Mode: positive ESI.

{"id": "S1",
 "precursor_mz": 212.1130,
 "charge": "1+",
 "peaks": [[81.034,2],[81.070,1],[84.081,1],[85.029,100,"C4H5O2+"],[87.044,2],[91.039,2],[95.085,1],[97.028,10,"C5H5O2+"],[99.044,10,"C5H7O2+"],[101.023,1],[103.039,1],[108.081,2],[109.028,2],[109.065,2],[115.039,2],[117.055,1],[124.076,1],[126.091,12],[127.039,67,"C6H7O3+"],[127.087,1],[129.055,1],[138.055,1],[145.050,51,"C6H9O4+"],[148.075,1],[152.070,3],[153.066,1],[159.065,3],[163.060,6,"C6H11O5+"],[166.086,3],[176.056,1],[180.087,9,"C6H14NO5+"],[194.045,3],[194.066,2],[194.081,4],[194.118,2],[194.153,3]]}
Assignment: Likely formula C7H14O6 ([M+NH4]+, ion C7H18NO6+). RT = 55 s.
Possible structures for C7H14O6 [M+NH4]+ (probability): Methyl beta-galactoside, COC1OC(CO)C(O)C(O)C1O: 0.49 | 1-(5-hydroxy-4-methoxy-1,3-dioxan-2-yl)ethane-1,2-diol, COC1OC(C(O)CO)OCC1O: 0.11 | something else: 0.40

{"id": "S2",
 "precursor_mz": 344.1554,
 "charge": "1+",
 "peaks": [[75.044,3],[81.034,5,"C5H5O+"],[85.029,61,"C4H5O2+"],[87.044,73,"C4H7O2+"],[91.039,5,"C3H7O3+"],[97.028,95,"C5H5O2+"],[99.044,14,"C5H7O2+"],[103.039,4,"C4H7O3+"],[109.028,20,"C6H5O2+"],[111.044,6,"C6H7O2+"],[115.039,26,"C5H7O3+"],[127.039,100,"C6H7O3+"],[129.055,12,"C6H9O3+"],[133.050,28,"C5H9O4+"],[139.039,3],[141.055,4,"C7H9O3+"],[145.050,40,"C6H9O4+"],[147.065,6,"C6H11O4+"],[159.065,6,"C7H11O4+"],[163.060,11,"C6H11O5+"],[169.049,3],[177.054,3],[177.077,4],[181.049,3],[187.060,3],[223.060,12],[241.071,7,"C11H13O6+"],[243.087,4],[255.085,4],[259.081,7,"C11H15O7+"],[273.097,5,"C12H17O7+"],[292.926,7],[295.102,3],[308.958,3],[309.099,3],[327.108,3]]}
Assignment: Likely formula C12H22O10 ([M+NH4]+, ion C12H26NO10+). Class: Organooxygen compounds. RT = 54 s

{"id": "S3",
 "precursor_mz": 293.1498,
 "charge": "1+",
 "peaks": [[83.049,2,"C5H7O+"],[85.029,2,"C4H5O2+"],[85.065,1,"C5H9O+"],[87.044,2,"C4H7O2+"],[93.070,2,"C7H9+"],[101.060,1,"C5H9O2+"],[105.070,1,"C8H9+"],[109.065,2,"C7H9O+"],[111.044,2,"C6H7O2+"],[113.060,2,"C6H9O2+"],[123.081,1,"C8H11O+"],[131.086,2,"C10H11+"],[133.101,2,"C10H13+"],[136.076,2,"C8H10NO+"],[145.101,2,"C11H13+"],[147.080,2,"C10H11O+"],[152.071,2,"C8H10NO2+"],[159.081,2,"C11H11O+"],[159.117,2,"C12H15+"],[169.101,1,"C13H13+"],[173.096,2,"C12H13O+"],[187.111,2,"C13H15O+"],[201.126,2],[229.121,1],[230.120,2],[231.150,2,"C14H19N2O+"],[247.145,2,"C14H19N2O2+"],[248.128,2,"C14H18NO3+"],[249.123,1,"C13H17N2O3+"],[258.112,1,"C15H16NO3+"],[261.124,1,"C14H17N2O3+"],[275.102,4],[275.139,21,"C15H19N2O3+"],[276.126,1],[276.233,3],[293.151,100,"C15H21N2O4+ (precursor)"]]}
Assignment: Likely formula C15H20N2O4 ([M+H]+, ion C15H21N2O4+). RT = 48 s

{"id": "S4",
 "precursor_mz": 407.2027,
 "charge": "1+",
 "peaks": [[84.045,4],[87.044,5,"C4H7O2+"],[95.049,4],[96.045,4],[97.028,6,"C5H5O2+"],[110.060,8,"C6H8NO+"],[111.044,4,"C6H7O2+"],[112.076,4,"C6H10NO+"],[113.060,7,"C6H9O2+"],[114.055,8,"C5H8NO2+"],[126.055,7,"C6H8NO2+"],[128.071,7,"C6H10NO2+"],[130.086,6,"C6H12NO2+"],[137.060,5,"C8H9O2+"],[138.055,6,"C7H8NO2+"],[148.097,7,"C6H14NO3+"],[172.097,20,"C8H14NO3+"],[174.077,4],[179.070,4],[187.075,4],[191.070,5,"C11H11O3+"],[204.087,4],[208.097,7,"C11H14NO3+"],[214.106,4],[225.124,4],[226.107,6,"C11H16NO4+"],[244.118,11,"C11H18NO5+"],[267.134,6],[285.146,5],[286.130,5,"C13H20NO6+"],[303.155,18,"C13H23N2O6+"],[321.166,37,"C13H25N2O7+"],[353.172,6,"C17H25N2O6+"],[371.182,8,"C17H27N2O7+"],[389.192,100,"C17H29N2O8+"],[407.202,22,"C17H31N2O9+ (precursor)"]]}
Assignment: Formula only (level 4): C17H30N2O9, [M+H]+. RT = 54 s

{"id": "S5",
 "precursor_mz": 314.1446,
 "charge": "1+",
 "peaks": [[81.034,3],[85.029,34,"C4H5O2+"],[87.044,28,"C4H7O2+"],[95.049,3],[97.028,77,"C5H5O2+"],[99.044,10,"C5H7O2+"],[103.039,9,"C4H7O3+"],[109.029,6,"C6H5O2+"],[111.044,9,"C6H7O2+"],[115.039,70,"C5H7O3+"],[117.055,6,"C5H9O3+"],[123.044,4],[127.039,9,"C6H7O3+"],[129.055,9,"C6H9O3+"],[133.050,100,"C5H9O4+"],[136.062,23],[139.039,9,"C7H7O3+"],[143.034,3],[145.050,3],[147.065,10,"C6H11O4+"],[150.076,5,"C5H12NO4+"],[151.039,6,"C8H7O3+"],[155.034,3],[157.050,7,"C7H9O4+"],[165.055,4],[169.050,17,"C8H9O4+"],[183.066,3],[187.060,9,"C8H11O5+"],[211.060,18,"C10H11O5+"],[229.071,17,"C10H13O6+"],[247.081,16,"C10H15O7+"],[261.094,3],[265.092,17,"C10H17O8+"],[296.080,4],[296.115,4],[297.102,3]]}
Assignment: Likely formula C11H20O9 ([M+NH4]+, ion C11H24NO9+). RT = 54 s

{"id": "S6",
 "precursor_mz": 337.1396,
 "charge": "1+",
 "peaks": [[83.049,3,"C5H7O+"],[85.029,4,"C4H5O2+"],[85.065,3,"C5H9O+"],[87.044,3,"C4H7O2+"],[95.049,4,"C6H7O+"],[95.085,3,"C7H11+"],[99.044,3,"C5H7O2+"],[107.086,3,"C8H11+"],[113.060,3,"C6H9O2+"],[119.086,4,"C9H11+"],[121.028,4,"C7H5O2+"],[125.060,3,"C7H9O2+"],[126.055,3,"C6H8NO2+"],[131.085,4,"C10H11+"],[137.060,3,"C8H9O2+"],[149.060,3,"C9H9O2+"],[159.117,3,"C12H15+"],[161.097,3,"C11H13O+"],[170.081,4,"C8H12NO3+"],[173.096,3,"C12H13O+"],[177.091,4,"C11H13O2+"],[187.111,3,"C13H15O+"],[189.091,3,"C12H13O2+"],[247.106,3],[273.121,6,"C12H19NO6+•"],[273.150,4],[275.138,4],[277.118,4,"C14H17N2O4+"],[291.132,5],[293.150,3,"C15H21N2O4+"],[301.115,4],[319.091,6],[319.129,30,"C16H19N2O5+"],[319.160,5],[320.118,7],[337.140,100,"C16H21N2O6+ (precursor)"]]}
Assignment: Likely formula C16H20N2O6 ([M+H]+, ion C16H21N2O6+). RT = 49 s

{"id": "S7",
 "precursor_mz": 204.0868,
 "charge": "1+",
 "peaks": [[81.034,3],[83.049,6,"C5H7O+"],[84.045,46,"C4H6NO+"],[85.029,4,"C4H5O2+"],[87.044,3],[96.044,12,"C5H6NO+"],[97.028,11,"C5H5O2+"],[97.065,3],[98.060,19,"C5H8NO+"],[99.044,8,"C5H7O2+"],[100.076,4],[102.055,3],[104.034,2],[109.028,5,"C6H5O2+"],[111.044,6,"C6H7O2+"],[112.039,3],[113.023,3],[114.055,5,"C5H8NO2+"],[116.071,2],[124.039,2],[126.055,100,"C6H8NO2+"],[126.092,2],[127.039,9,"C6H7O3+"],[138.055,100,"C7H8NO2+"],[140.071,5,"C7H10NO2+"],[142.050,4,"C6H8NO3+"],[144.066,51,"C6H10NO3+"],[154.050,7,"C7H8NO3+"],[158.081,4],[162.076,7,"C6H12NO4+"],[168.066,18,"C8H10NO3+"],[169.050,2],[172.061,4,"C7H10NO4+"],[186.076,19,"C8H12NO4+"],[187.085,4],[204.086,14,"C8H14NO5+ (precursor)"]]}
Assignment: Ion formula C8H14NO5+; adduct and structure open. RT = 55 s

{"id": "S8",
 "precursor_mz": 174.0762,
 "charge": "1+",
 "peaks": [[82.029,3],[83.013,1],[83.049,1],[84.045,9,"C4H6NO+"],[85.028,2],[86.060,18,"C4H8NO+"],[88.076,9,"C4H10NO+"],[96.044,22,"C5H6NO+"],[97.028,10,"C5H5O2+"],[98.060,5,"C5H8NO+"],[99.044,2],[100.039,15,"C4H6NO2+"],[100.076,1],[102.055,1],[110.060,2],[111.044,1],[112.076,1],[114.055,42,"C5H8NO2+"],[115.039,3],[124.039,1],[126.055,9,"C6H8NO2+"],[128.071,100,"C6H10NO2+"],[132.066,75,"C5H10NO3+"],[142.050,22,"C6H8NO3+"],[156.066,36,"C7H10NO3+"],[156.102,1],[174.076,20,"C7H12NO4+ (precursor)"]]}
Assignment: Ion formula C7H12NO4+; adduct and structure open. RT = 55 s

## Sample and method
Source given for the study: environmental samples
Acquired on: Q Exactive
Study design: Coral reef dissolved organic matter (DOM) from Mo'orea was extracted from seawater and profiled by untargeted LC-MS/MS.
Material: seawater DOM (PPL extract)
Method: Q Exactive LC-MS/MS, PPL extract
Setting: coral reef, Mo'orea
Dataset: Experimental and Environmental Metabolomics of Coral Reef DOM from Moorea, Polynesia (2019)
